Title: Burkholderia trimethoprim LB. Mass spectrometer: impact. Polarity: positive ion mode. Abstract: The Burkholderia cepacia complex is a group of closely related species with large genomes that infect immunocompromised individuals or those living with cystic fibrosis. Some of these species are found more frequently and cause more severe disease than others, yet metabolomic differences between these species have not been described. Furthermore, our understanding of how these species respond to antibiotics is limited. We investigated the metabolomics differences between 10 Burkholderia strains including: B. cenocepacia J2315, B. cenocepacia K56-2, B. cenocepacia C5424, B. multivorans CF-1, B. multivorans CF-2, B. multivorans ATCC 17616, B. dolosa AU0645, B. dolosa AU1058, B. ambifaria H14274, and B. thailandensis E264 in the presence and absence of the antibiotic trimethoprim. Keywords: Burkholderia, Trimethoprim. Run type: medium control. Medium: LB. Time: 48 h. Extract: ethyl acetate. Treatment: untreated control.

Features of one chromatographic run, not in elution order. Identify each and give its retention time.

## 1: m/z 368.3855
74.0607|2 (C3H8NO+)
85.1011|2 (C6H13+)
88.0762|11 (C4H10NO+)
97.1019|2 (C7H13+)
100.0755|2 (C5H10NO+)
102.0914|9 (C5H12NO+)
109.1003|2 (C8H13+)
116.1064|5 (C6H14NO+)
368.3888|100 (precursor)
ID: Ion C24H50NO+, likely [M+H]+ of C24H49NO; structure open. Likely class: Fatty Acyls. It comes off at 20.3 min.
Structure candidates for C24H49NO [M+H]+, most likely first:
- tetracosanamide, CCCCCCCCCCCCCCCCCCCCCCCC(N)=O (0.45)
- not listed (0.55)

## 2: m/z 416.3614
69.0704|3 (C5H9+)
83.0865|1
85.1010|1 (C6H13+)
86.0967|4 (C5H12N+)
88.0759|4 (C4H10NO+)
102.0915|3 (C5H12NO+)
122.0728|3 (C5H13ClN+)
192.1135|2
312.3261|21 (C20H42NO+)
313.3280|4
416.3647|100 (precursor)
ID: Ion C25H51ClNO+, likely [M+H]+ of C25H50ClNO; structure open. Likely class: Fatty Acyls. It comes off at 19.2 min.
Structure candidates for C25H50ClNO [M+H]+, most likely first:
- CCCCCCCCCCCCCCCCCCCC(=O)NCCCCCCl (in silico) (0.21)
- not listed (0.79)

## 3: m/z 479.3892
89.0597|61
133.0856|44
134.0891|3
177.1116|20
195.1222|5 (C8H19O5+)
239.1493|4
283.1747|100 (C12H27O7+)
284.1783|13
ID: Ion C26H55O7+, likely [M+H]+ of C26H54O7; structure open. Likely class: Organooxygen compounds. It comes off at 14.6 min.
Structure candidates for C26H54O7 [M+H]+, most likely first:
- 3,6,9,12,15,18-Hexaoxadotriacontan-1-ol, CCCCCCCCCCCCCCOCCOCCOCCOCCOCCOCCO (0.29)
- CCCCCCCCCCCCC(C)OCCOCCOCCOCCOCCOCCO (in silico) (0.05)
- not listed (0.66)

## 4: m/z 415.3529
79.0546|3 (C6H7+)
81.0700|14 (C6H9+)
83.0857|3 (C6H11+)
93.0699|7 (C7H9+)
95.0855|18 (C7H11+)
97.1014|6 (C7H13+)
105.0700|4 (C8H9+)
107.0854|8 (C8H11+)
109.1011|10 (C8H13+)
121.1015|4 (C9H13+)
123.1169|3 (C9H15+)
131.0848|3 (C10H11+)
133.1010|5 (C10H13+)
135.1170|6 (C10H15+)
145.1003|7 (C11H13+)
147.1165|5 (C11H15+)
157.1005|8 (C12H13+)
159.1158|8 (C12H15+)
161.0958|4 (C11H13O+)
175.1113|11 (C12H15O+)
397.3481|4
415.3568|100 (precursor)
ID: Ion C28H47O2+, likely [M+H]+ of C28H46O2; structure open. Likely class: Steroids and steroid derivatives. It comes off at 17.5 min.
Structure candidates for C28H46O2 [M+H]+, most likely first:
- 7-Ketocampesterol, CC(C)C(C)CCC(C)C1CCC2C3C(=O)C=C4CC(O)CCC4(C)C3CCC12C (0.12)
- CC(C)C(C)CCC(C)C1CCC2C3C(C=O)=C4CC(O)CCC4(C)C3CCC12C (0.10)
- 5a-Campestan-3,6-dion, CC(C)C(C)CCC(C)C1CCC2C3CC(=O)C4CC(=O)CCC4(C)C3CCC12C (0.04)
- CCC(CCCC1CCC2C3C(=O)C=C4CC(O)CCC4(C)C3CCC12C)C(C)C (0.04)
- CC(CCCC(C)(C)C)C1CCC2C3C(=O)C=C4CC(O)CCC4(C)C3CCC12C (0.03)
- not listed (0.67)

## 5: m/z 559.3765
305.1595|5 (C14H25O7+)
363.1620|24 (C14H28NaO9+)
501.3760|8
559.3821|100 (precursor)
ID: Composition C28H56NaO9+; not identified further. It comes off at 14.6 min.
Structure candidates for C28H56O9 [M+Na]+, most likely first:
- CCCCCCCCCCCCC(C)OCCOCCOCCOCCOCCOCCOCC(=O)O (0.23)
- not listed (0.77)

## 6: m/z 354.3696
69.0700|1 (C5H9+)
71.0853|1 (C5H11+)
81.0696|1 (C6H9+)
83.0851|2 (C6H11+)
85.1016|2 (C6H13+)
88.0761|5 (C4H10NO+)
88.1120|2 (C5H14N+)
95.0863|2 (C7H11+)
97.1021|2
102.0914|16 (C5H12NO+)
116.1068|8 (C6H14NO+)
130.1226|3 (C7H16NO+)
144.1401|1
298.3109|2 (C19H40NO+)
354.3728|100 (precursor)
ID: Ion C23H48NO+, likely [M+H]+ of C23H47NO; structure open. Likely class: Fatty Acyls. It comes off at 19.4 min.
Structure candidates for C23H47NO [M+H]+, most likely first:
- N,N-dimethylhenicosanamide, CCCCCCCCCCCCCCCCCCCCC(=O)N(C)C (0.11)
- N-methyldocosanamide, CCCCCCCCCCCCCCCCCCCCCC(=O)NC (0.03)
- not listed (0.86)

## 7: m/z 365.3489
71.0858|3
82.0651|13 (C5H8N+)
99.0916|100 (C5H11N2+)
100.0944|6
365.3522|75 (precursor)
ID: Composition C23H45N2O+; not identified further. It comes off at 16.6 min.

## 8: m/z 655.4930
87.0441|4 (C4H7O2+)
89.0597|63 (C4H9O2+)
90.0633|3
133.0856|45 (C6H13O3+)
177.1119|22 (C8H17O4+)
221.1380|8 (C10H21O5+)
265.1643|6 (C12H25O6+)
309.1903|4
415.2539|4
459.2797|100 (C20H43O11+)
460.2827|22
461.2851|3
653.3008|4
ID: Ion C34H71O11+, likely [M+H]+ of C34H70O11; structure open. Likely class: Organooxygen compounds. It comes off at 14.4 min.
Structure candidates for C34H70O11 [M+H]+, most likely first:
- CCCCCCCCCCCCCCOCCOCCOCCOCCOCCOCCOCCOCCOCCOCCO (0.15)
- CCCCCCCCCCCCC(C)OCCOCCOCCOCCOCCOCCOCCOCCOCCOCCO (in silico) (0.05)
- not listed (0.80)

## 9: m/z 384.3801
69.0699|7 (C5H9+)
83.0856|13 (C6H11+)
85.1012|4 (C6H13+)
93.0697|5 (C7H9+)
95.0857|6 (C7H11+)
97.0653|5 (C6H9O+)
97.1010|11 (C7H13+)
100.0754|5 (C5H10NO+)
111.1169|3 (C8H15+)
114.0907|3 (C6H12NO+)
121.1012|4 (C9H13+)
366.3724|11 (C24H48NO+)
384.3825|100 (precursor)
ID: Composition C24H50NO2+; not identified further. Likely class: Fatty Acyls. It comes off at 19.2 min.
Structure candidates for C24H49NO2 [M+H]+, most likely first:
- 24-hydroxytetracosanamide, NC(=O)CCCCCCCCCCCCCCCCCCCCCCCO (0.11)
- 24-aminotetracosanoic acid, NCCCCCCCCCCCCCCCCCCCCCCCC(=O)O (0.05)
- not listed (0.84)

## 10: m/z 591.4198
81.0700|6 (C6H9+)
411.3614|100 (C29H47O+)
412.3651|28
413.3684|3
429.3725|6 (C29H49O2+)
589.4278|21
591.4271|9 (precursor)
ID: Ion C35H59O7+, likely [M+H]+ of C35H58O7; structure open. It comes off at 14.6 min.
Structure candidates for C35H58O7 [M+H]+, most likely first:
- CCC(CCC(C)C1CCC2C3C(=O)C=C4CC(OC5OC(CO)C(O)C(O)C5O)CCC4(C)C3CCC12C)C(C)C (0.47)
- not listed (0.53)

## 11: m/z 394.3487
89.0597|27
133.0857|16
151.0964|7 (C6H15O4+)
177.1106|4
195.1221|100 (C8H19O5+)
196.1265|6
ID: Ion C21H48NO5+, likely [M+NH4]+ of C21H44O5; structure open. Likely class: Organooxygen compounds. It comes off at 13.9 min.
Structure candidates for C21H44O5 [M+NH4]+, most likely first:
- 2-[2-[2-(2-tridecoxyethoxy)ethoxy]ethoxy]ethanol, CCCCCCCCCCCCCOCCOCCOCCOCCO (0.13)
- 2-[2-[2-(2-tridecan-7-yloxyethoxy)ethoxy]ethoxy]ethanol, CCCCCCC(CCCCCC)OCCOCCOCCOCCO (0.06)
- CCCCCCCCCCCC(C)OCCOCCOCCOCCO (in silico) (0.04)
- not listed (0.77)

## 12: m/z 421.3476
89.0597|40
129.0178|4
133.0855|39
151.0958|5 (C6H15O4+)
177.1116|10
195.1222|4
239.1481|100 (C10H23O6+)
240.1515|10
401.2003|3
ID: Ion C23H49O6+, likely [M+H]+ of C23H48O6; structure open. Likely class: Organooxygen compounds. It comes off at 13.8 min.
Structure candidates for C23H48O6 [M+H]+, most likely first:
- 2-[2-[2-[2-(2-tridecoxyethoxy)ethoxy]ethoxy]ethoxy]ethanol, CCCCCCCCCCCCCOCCOCCOCCOCCOCCO (0.46)
- CC(C)CC(C)CC(C)CC(C)COCCOCCOCCOCCOCCO (0.04)
- CC(C)CC(C)CCCC(C)CCOCCOCCOCCOCCOCCO (0.03)
- not listed (0.47)

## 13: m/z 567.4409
89.0597|57 (C4H9O2+)
133.0854|40 (C6H13O3+)
177.1115|22 (C8H17O4+)
221.1376|6 (C10H21O5+)
283.1754|3
327.2012|4 (C14H31O8+)
371.2266|100 (C16H35O9+)
372.2308|15
ID: Ion C30H63O9+, likely [M+H]+ of C30H62O9; structure open. It comes off at 14.5 min.
Structure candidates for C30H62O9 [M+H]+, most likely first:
- CCCCCCCCCCCCCCOCCOCCOCCOCCOCCOCCOCCOCCO (0.43)
- not listed (0.57)

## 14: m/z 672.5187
87.0444|5 (C4H7O2+)
89.0596|82 (C4H9O2+)
90.0638|5
131.0690|3
133.0853|44 (C6H13O3+)
134.0887|3
177.1115|11 (C8H17O4+)
249.1151|3
347.2278|5
415.2529|3 (C18H39O10+)
459.2798|30 (C20H43O11+)
460.2838|6
655.4961|3 (C34H71O11+)
672.5245|100 (precursor)
ID: Ion C34H74NO11+, likely [M+NH4]+ of C34H70O11; structure open. Likely class: Organooxygen compounds. It comes off at 14.4 min.
Structure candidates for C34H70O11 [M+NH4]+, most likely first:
- CCCCCCCCCCCCCCOCCOCCOCCOCCOCCOCCOCCOCCOCCOCCO (0.28)
- CCCCCCCCCCCCC(C)OCCOCCOCCOCCOCCOCCOCCOCCOCCOCCO (in silico) (0.05)
- not listed (0.67)

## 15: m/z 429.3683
79.0544|3 (C6H7+)
81.0700|14 (C6H9+)
83.0856|3 (C6H11+)
93.0700|5 (C7H9+)
95.0856|16 (C7H11+)
97.1012|3 (C7H13+)
105.0700|4 (C8H9+)
107.0855|6 (C8H11+)
109.1009|7 (C8H13+)
121.1011|4 (C9H13+)
123.1164|4 (C9H15+)
133.1010|3 (C10H13+)
135.1160|5 (C10H15+)
145.1006|4 (C11H13+)
147.1168|4 (C11H15+)
149.1321|3 (C11H17+)
157.1012|6 (C12H13+)
159.1165|7 (C12H15+)
163.1116|4 (C11H15O+)
175.1115|10 (C12H15O+)
411.3617|4 (C29H47O+)
429.3720|100 (precursor)
ID: Ion C29H49O2+, likely [M+H]+ of C29H48O2; structure open. Likely class: Steroids and steroid derivatives. It comes off at 18.0 min.
Structure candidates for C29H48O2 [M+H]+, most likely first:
- CCC(CCC(C)C1CCC2C3C(=O)C=C4CC(O)CCC4(C)C3CCC12C)C(C)C (0.46)
- Stigmastane-3,6-dione, CCC(CCC(C)C1CCC2C3CC(=O)C4CC(=O)CCC4(C)C3CCC12C)C(C)C (0.08)
- CCC(CCC(C)C1CCC2C3C(C=O)=C4CC(O)CCC4(C)C3CCC12C)C(C)C (0.04)
- CCC(CCC(C)C1CCC2C3C(=O)C(=O)C4CCCCC4(C)C3CCC12C)C(C)C (0.03)
- not listed (0.39)

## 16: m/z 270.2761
71.0849|1 (C5H11+)
83.0852|1 (C6H11+)
85.1011|1 (C6H13+)
86.0609|1 (C4H8NO+)
88.0759|4 (C4H10NO+)
102.0912|11 (C5H12NO+)
103.0948|1
116.1067|5 (C6H14NO+)
130.1223|2 (C7H16NO+)
144.1385|1 (C8H18NO+)
158.1534|1 (C9H20NO+)
252.2675|1 (C17H34N+)
270.2786|100 (precursor)
ID: Ion C17H36NO+, likely [M+H]+ of C17H35NO; structure open. Likely class: Fatty Acyls. It comes off at 14.9 min.

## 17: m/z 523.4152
89.0597|60
133.0855|48
134.0894|3
177.1113|20
221.1381|7
239.1476|4
283.1743|4 (C12H27O7+)
327.2008|100 (C14H31O8+)
328.2047|14
ID: Ion C28H59O8+, likely [M+H]+ of C28H58O8; structure open. It comes off at 14.5 min.
Structure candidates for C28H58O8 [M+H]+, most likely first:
- CCCCCCCCCCCCCCOCCOCCOCCOCCOCCOCCOCCO (0.38)
- not listed (0.62)

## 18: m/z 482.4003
89.0598|32
133.0854|19
161.0643|3
177.1117|10
283.1744|100 (C12H27O7+)
284.1777|15
465.3776|6 (C25H53O7+)
482.4040|12 (precursor)
ID: Ion C25H56NO7+, likely [M+NH4]+ of C25H52O7; structure open. Likely class: Organooxygen compounds. It comes off at 13.8 min.
Structure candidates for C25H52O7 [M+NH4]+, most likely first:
- CCCCCCCCCCCCCOCCOCCOCCOCCOCCOCCO (0.22)
- CCCCCCCCCCCC(C)OCCOCCOCCOCCOCCOCCO (in silico) (0.10)
- not listed (0.68)
